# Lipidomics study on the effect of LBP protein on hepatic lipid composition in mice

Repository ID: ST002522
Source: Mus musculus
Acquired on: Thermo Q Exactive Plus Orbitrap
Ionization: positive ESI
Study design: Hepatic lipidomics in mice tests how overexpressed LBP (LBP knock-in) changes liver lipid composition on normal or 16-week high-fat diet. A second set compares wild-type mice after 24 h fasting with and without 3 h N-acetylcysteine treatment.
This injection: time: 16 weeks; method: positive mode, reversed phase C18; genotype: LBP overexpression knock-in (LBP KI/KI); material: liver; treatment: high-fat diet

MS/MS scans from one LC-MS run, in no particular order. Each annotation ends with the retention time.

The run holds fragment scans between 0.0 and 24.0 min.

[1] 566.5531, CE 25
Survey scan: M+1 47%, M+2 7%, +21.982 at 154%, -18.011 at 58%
strong (>30%): 264.2697 [C18H34N+]
medium (5-30%): 548.5429 [C36H70NO2+ (H2O lost)] 282.2805 [C18H36NO+] 252.2696 [C17H34N+]
weak (<5%): 518.5309 284.2962 264.3023 264.2364 236.2387 226.9522
Annotation: Head-group and chain ions give ceramide: Cer 18:1;O2/18:0, C36H71NO3, [M+H]+. Observed at 698 s.

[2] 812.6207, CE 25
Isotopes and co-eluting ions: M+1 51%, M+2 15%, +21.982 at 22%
strong (>30%): 184.0741 [C5H15NO4P+]
medium (5-30%): 812.6208 [C46H87NO8P+ precursor]
weak (<5%): 125.0005 86.0974 [C5H12N+]
Annotation: [M+H]+ of PC 38:3, C46H86NO8P. Observed at 644 s.

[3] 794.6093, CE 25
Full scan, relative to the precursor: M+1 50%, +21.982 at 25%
strong (>30%): 184.0742 [C5H15NO4P+]
medium (5-30%): 653.5510 [C36H78O7P+ (C10H7N lost)]
weak (<5%): 526.3295 367.3215 125.0008 104.1081 86.0975 [C5H12N+]
Annotation: Lipid: PC O-38:5 (C46H84NO7P, [M+H]+). Observed at 647 s.

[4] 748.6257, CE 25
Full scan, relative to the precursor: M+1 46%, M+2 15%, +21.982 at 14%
strong (>30%): 184.0742 [C5H15NO4P+]
medium (5-30%): 748.6295 [C42H87NO7P+ precursor]
weak (<5%): 125.0001 86.0973
Annotation: [M+H]+ of PC O-34:0, C42H86NO7P. Observed at 719 s.

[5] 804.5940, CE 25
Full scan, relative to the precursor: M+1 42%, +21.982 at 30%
strong (>30%): 420.3259 [C22H47NO4P+] 385.2749 [C18H42O6P+] 184.0741 [C5H15NO4P+]
medium (5-30%): 761.5350 663.5646 185.0781 121.1018 [C9H13+] 95.0864 [C7H11+] 93.0709 [C7H9+] 91.0554 [C7H7+]
Annotation: Ion formula C47H83NO7P+; adduct and structure open. Class: Glycerophospholipids. Observed at 717 s.

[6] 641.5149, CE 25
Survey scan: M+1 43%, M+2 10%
strong (>30%): 641.5143 [C39H70NaO5+ precursor]
weak (<5%): 361.2736 [C21H38NaO3+] 359.2577 [C21H36NaO3+] 339.2925 [C21H39O3+] 337.2743 [C19H38NaO3+] 303.2312 [C18H32NaO2+]
Annotation: Likely formula C39H70O5 ([M+Na]+, ion C39H70NaO5+). Observed at 699 s.

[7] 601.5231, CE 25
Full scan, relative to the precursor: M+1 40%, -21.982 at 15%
strong (>30%): 601.5216 [C39H69O4+ precursor]
medium (5-30%): 263.2380 [C18H31O+] 135.1176 [C10H15+] 123.1174 [C9H15+] 121.1019 [C9H13+] 109.1021 [C8H13+] 97.1021 [C7H13+] 95.0864 [C7H11+] 83.0864 [C6H11+] 81.0708 [C6H9+]
Annotation: Likely formula C39H70O5 ([M+H-H2O]+, ion C39H69O4+). Observed at 696 s.

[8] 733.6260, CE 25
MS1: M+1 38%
strong (>30%): 184.0740 [C5H15NO4P+]
weak (<5%): 733.6218 [C41H86N2O6P+ precursor] 125.0005 86.0971
Annotation: Likely formula C41H85N2O6P ([M+H]+, ion C41H86N2O6P+). Observed at 637 s.

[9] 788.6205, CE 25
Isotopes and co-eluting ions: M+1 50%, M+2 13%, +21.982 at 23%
strong (>30%): 184.0741 [C5H15NO4P+]
medium (5-30%): 788.6196 [C44H87NO8P+ precursor]
weak (<5%): 125.0006 86.0974
Annotation: Likely formula C44H86NO8P ([M+H]+, ion C44H87NO8P+). Class: Glycerophospholipids. Observed at 679 s.

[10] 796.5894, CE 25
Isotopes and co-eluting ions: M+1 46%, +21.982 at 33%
strong (>30%): 655.5687 [C43H75O4+ (C2H8NO4P lost)] 369.3379 [C23H45O3+]
medium (5-30%): 796.5787 203.1807 [C15H23+] 95.0865 [C7H11+] 81.0706 [C6H9+]
weak (<5%): 330.2801 133.1022 [C10H13+] 119.0863 [C9H11+] 91.0550 [C7H7+]
Annotation: phosphatidylethanolamine; PE 40:4; C45H82NO8P; [M+H]+. Observed at 702 s.

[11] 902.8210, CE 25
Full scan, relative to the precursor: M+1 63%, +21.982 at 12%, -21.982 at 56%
strong (>30%): 603.5367
medium (5-30%): 605.5516 602.5256 601.5220 [C39H69O4+]
weak (<5%): 629.5591 604.5405 577.5215 575.5056 339.2913 265.2538
Annotation: Lipid: TG 54:3 (C57H104O6, [M+NH4]+). Observed at 664 s.

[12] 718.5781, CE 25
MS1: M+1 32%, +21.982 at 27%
strong (>30%): 577.5215 [C37H69O4+ (C3H12NO3P lost)] 184.0742 [C5H15NO4P+]
medium (5-30%): 718.5773 [C40H81NO7P+ precursor]
weak (<5%): 478.3289 125.0003 102.1284 86.0974 [C5H12N+] 83.0863 81.0708
Annotation: Level 3: PC O-32:1 | C40H80NO7P | [M+H]+. Observed at 640 s.

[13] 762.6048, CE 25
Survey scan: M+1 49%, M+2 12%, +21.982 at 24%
strong (>30%): 184.0741 [C5H15NO4P+]
medium (5-30%): 762.6044 [C42H85NO8P+ precursor]
weak (<5%): 185.0774 125.0006 86.0974
Annotation: Likely formula C42H84NO8P ([M+H]+, ion C42H85NO8P+). Observed at 679 s.

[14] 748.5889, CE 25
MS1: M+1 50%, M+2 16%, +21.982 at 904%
strong (>30%): 184.0741 [C5H15NO4P+]
medium (5-30%): 748.5911 [C41H83NO8P+ precursor]
weak (<5%): 125.0006 86.0974
Annotation: Likely formula C41H82NO8P ([M+H]+, ion C41H83NO8P+). Observed at 640 s.

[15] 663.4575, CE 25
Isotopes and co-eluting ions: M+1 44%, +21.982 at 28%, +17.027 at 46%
strong (>30%): 607.3939 [C38H56O4P+ (C4H8 lost)] 551.3303 495.2679 [C30H40O4P+ (C12H24 lost)]
medium (5-30%): 439.2049
weak (<5%): 551.4269 383.1398 359.7418 292.2254 140.1171 110.9292
Annotation: C42H63O4P, seen as [M+H]+. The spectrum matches Tris(2,4-di-tert-butylphenyl)phosphate, CC(C)(C)c1ccc(OP(=O)(Oc2ccc(C(C)(C)C)cc2C(C)(C)C)Oc2ccc(C(C)(C)C)cc2C(C)(C)C)c(C(C)(C)C)c1 (MSI level 2). Observed at 689 s.

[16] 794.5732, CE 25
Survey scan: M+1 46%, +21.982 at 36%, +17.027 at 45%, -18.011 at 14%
strong (>30%): 653.5532
medium (5-30%): 95.0864 [C7H11+]
weak (<5%): 356.2968 341.3047 109.1019 105.0705 93.0710 91.0552 85.1023 81.0708
Annotation: Fragments are those of a phosphatidylethanolamine. Mass fits PE 40:5, C45H80NO8P, as [M+H]+. Observed at 659 s.

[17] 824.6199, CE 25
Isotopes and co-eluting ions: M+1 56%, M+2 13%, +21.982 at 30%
strong (>30%): 184.0741 [C5H15NO4P+]
medium (5-30%): 824.6209 [C47H87NO8P+ precursor]
weak (<5%): 551.5036 125.0004 86.0974 [C5H12N+]
Annotation: Likely formula C47H86NO8P ([M+H]+, ion C47H87NO8P+). Observed at 647 s.

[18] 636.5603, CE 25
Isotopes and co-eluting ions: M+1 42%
strong (>30%): 601.5220 [C39H69O4+ (H2O + NH3 lost)] 339.2907 337.2749
medium (5-30%): 263.2378 109.1021 [C8H13+] 97.1021 [C7H13+] 95.0865 [C7H11+] 83.0864 [C6H11+] 81.0708 [C6H9+]
weak (<5%): 121.1020 [C9H13+]
Annotation: DG 18:1_18:2, C39H70O5, [M+NH4]+; diacylglycerol by its class-specific fragments. Chain lengths come from the fragments; sn-positions and double-bond positions are open. Observed at 701 s.

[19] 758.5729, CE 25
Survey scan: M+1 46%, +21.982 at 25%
strong (>30%): 184.0742 [C5H15NO4P+]
weak (<5%): 758.5729 [C42H81NO8P+ precursor] 299.0627 125.0005 86.0974 [C5H12N+]
Annotation: [M+H]+ of PC 34:2, C42H80NO8P. Observed at 633 s.

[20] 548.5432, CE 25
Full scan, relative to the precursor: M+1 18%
strong (>30%): 264.2697 [C18H34N+]
medium (5-30%): 548.5443 [C36H70NO2+ precursor] 282.2802 252.2691
weak (<5%): 530.5320 518.5323 284.2970 236.2388 [C16H30N+] 227.1204 227.0960
Annotation: Head-group and chain ions give ceramide: Cer 18:1;O2/18:0, C36H71NO3, [M+H-H2O]+. Double-bond positions are not determined. Observed at 699 s.

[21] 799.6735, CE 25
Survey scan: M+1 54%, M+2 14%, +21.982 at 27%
strong (>30%): 184.0741 [C5H15NO4P+]
weak (<5%): 125.0005 86.0974 [C5H12N+]
Annotation: [M+H]+ of SM 41:2;O2, C46H91N2O6P. Observed at 712 s.

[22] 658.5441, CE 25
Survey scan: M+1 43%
strong (>30%): 313.2747
medium (5-30%): 385.2758 [C25H37O3+] 311.2395 [C22H31O+] 293.2277 [C22H29+] 109.1022 [C8H13+] 95.0864 [C7H11+] 81.0709 [C6H9+]
weak (<5%): 623.5055 131.0863 [C10H11+] 119.0866 [C9H11+]
Annotation: Fragments are those of a diacylglycerol. Mass fits DG 16:0_22:6, C41H68O5, as [M+NH4]+. Observed at 658 s.

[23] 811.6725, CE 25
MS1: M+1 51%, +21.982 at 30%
strong (>30%): 184.0742 [C5H15NO4P+]
medium (5-30%): 752.5320 628.5386 146.9824 86.0974 [C5H12N+]
weak (<5%): 627.5356 606.5571 125.0005
Annotation: [M+H]+ of SM 42:3;O2, C47H91N2O6P. Observed at 686 s.

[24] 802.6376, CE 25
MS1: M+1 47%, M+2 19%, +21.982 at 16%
strong (>30%): 184.0741 [C5H15NO4P+]
medium (5-30%): 802.6331 [C45H89NO8P+ precursor]
weak (<5%): 759.5319 661.5504 491.2549 185.0779 164.0089 125.0007 120.9663 86.0973
Annotation: Lipid: PC 37:1 (C45H88NO8P, [M+H]+). Sum composition; the individual chains are not resolved. Observed at 714 s.

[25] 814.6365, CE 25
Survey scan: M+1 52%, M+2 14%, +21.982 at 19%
strong (>30%): 184.0742 [C5H15NO4P+]
weak (<5%): 125.0005 86.0974 [C5H12N+]
Annotation: Likely formula C46H88NO8P ([M+H]+, ion C46H89NO8P+). Class: Glycerophospholipids. Observed at 686 s.

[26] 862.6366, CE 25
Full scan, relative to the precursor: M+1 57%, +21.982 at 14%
strong (>30%): 184.0741 [C5H15NO4P+]
medium (5-30%): 862.6327 [C50H89NO8P+ precursor] 86.0973 [C5H12N+]
weak (<5%): 803.5510 679.5532 678.5516 146.9822 125.0006
Annotation: Likely formula C50H88NO8P ([M+H]+, ion C50H89NO8P+). Observed at 662 s.

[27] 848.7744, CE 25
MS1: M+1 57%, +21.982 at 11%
strong (>30%): 577.5212 575.5050 549.4885
medium (5-30%): 665.5430 551.5016 184.0743 146.9824 97.1020 [C7H13+] 95.0864 [C7H11+] 81.0706 [C6H9+]
Annotation: [M+NH4]+ of TG 50:2, C53H98O6 (rule-based lipid annotation). Observed at 664 s.

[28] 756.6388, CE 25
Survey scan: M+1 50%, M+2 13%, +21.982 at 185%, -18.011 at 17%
strong (>30%): 264.2695
medium (5-30%): 738.6271 [C44H84NO7+ (H2O lost)] 576.5715 558.5630 [C38H72NO+ (C6H14O7 lost)] 282.2797 252.2690
weak (<5%): 560.5784 483.3687 264.2371 184.0734
Annotation: HexCer 18:1;O2/20:0, C44H85NO8, [M+H]+; hexosylceramide by its class-specific fragments. Observed at 706 s.

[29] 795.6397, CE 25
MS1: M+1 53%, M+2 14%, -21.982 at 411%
strong (>30%): 795.6401 [C44H89N2NaO6P+ precursor] 736.5647 [C41H80NNaO6P+ (C3H9N lost)] 612.5720 [C39H75NNaO2+ (C5H14NO4P lost)]
medium (5-30%): 146.9825 [C2H5NaO4P+] 86.0974 [C5H12N+]
weak (<5%): 654.5549 632.5812 572.5768 184.0745 164.0095
Annotation: Likely formula C44H89N2O6P ([M+Na]+, ion C44H89N2NaO6P+). Observed at 715 s.

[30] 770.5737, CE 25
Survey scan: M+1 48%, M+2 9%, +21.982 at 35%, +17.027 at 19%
strong (>30%): 629.5533 [C41H73O4+ (C2H8NO4P lost)]
weak (<5%): 341.3070 332.2970 163.1490 109.1020 97.1019 95.0863 [C7H11+] 93.0708 85.1022 81.0708
Annotation: phosphatidylethanolamine; PE 38:3; C43H80NO8P; [M+H]+. Only the total of carbons and double bonds is known. Observed at 668 s.

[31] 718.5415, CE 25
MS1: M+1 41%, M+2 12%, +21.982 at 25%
strong (>30%): 577.5210
medium (5-30%): 95.0865 [C7H11+]
weak (<5%): 265.2534 239.2378 135.1175 123.1176 109.1020 97.1020 83.0864 81.0708
Annotation: [M+H]+ of PE 34:1, C39H76NO8P (rule-based lipid annotation). Observed at 629 s.

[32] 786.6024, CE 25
strong (>30%): 184.0741 [C5H15NO4P+]
medium (5-30%): 185.0775
weak (<5%): 786.5983 [C44H85NO8P+ precursor] 146.9823 125.0004 86.0974 [C5H12N+]
Annotation: Ion formula C44H85NO8P+; adduct and structure open. Observed at 680 s.

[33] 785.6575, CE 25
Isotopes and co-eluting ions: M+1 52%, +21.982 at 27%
strong (>30%): 184.0741 [C5H15NO4P+]
weak (<5%): 726.5165 602.5226 580.5403 146.9824 125.0005 86.0974 [C5H12N+]
Annotation: [M+H]+ of SM 40:2;O2, C45H89N2O6P. Observed at 678 s.

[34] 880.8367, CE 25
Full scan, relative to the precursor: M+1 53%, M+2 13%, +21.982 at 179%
strong (>30%): 812.5209 607.5692 [C39H75O4+] 579.5371 [C37H71O4+]
medium (5-30%): 361.7573 285.8484 218.2372 161.8967 95.0858 [C7H11+]
Annotation: [M+NH4]+ of TG 52:0, C55H106O6 (rule-based lipid annotation). Observed at 665 s.

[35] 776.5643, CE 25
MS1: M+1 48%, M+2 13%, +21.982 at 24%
strong (>30%): 392.2940 [C20H43NO4P+] 385.2753 184.0743 [C5H15NO4P+]
medium (5-30%): 307.3011 [C21H39O+] 294.3168 [C20H40N+] 186.0789 185.0777 93.0708 [C7H9+] 91.0552 [C7H7+] 79.0552 [C6H7+]
Annotation: Ion formula C45H79NO7P+; adduct and structure open. Observed at 648 s.
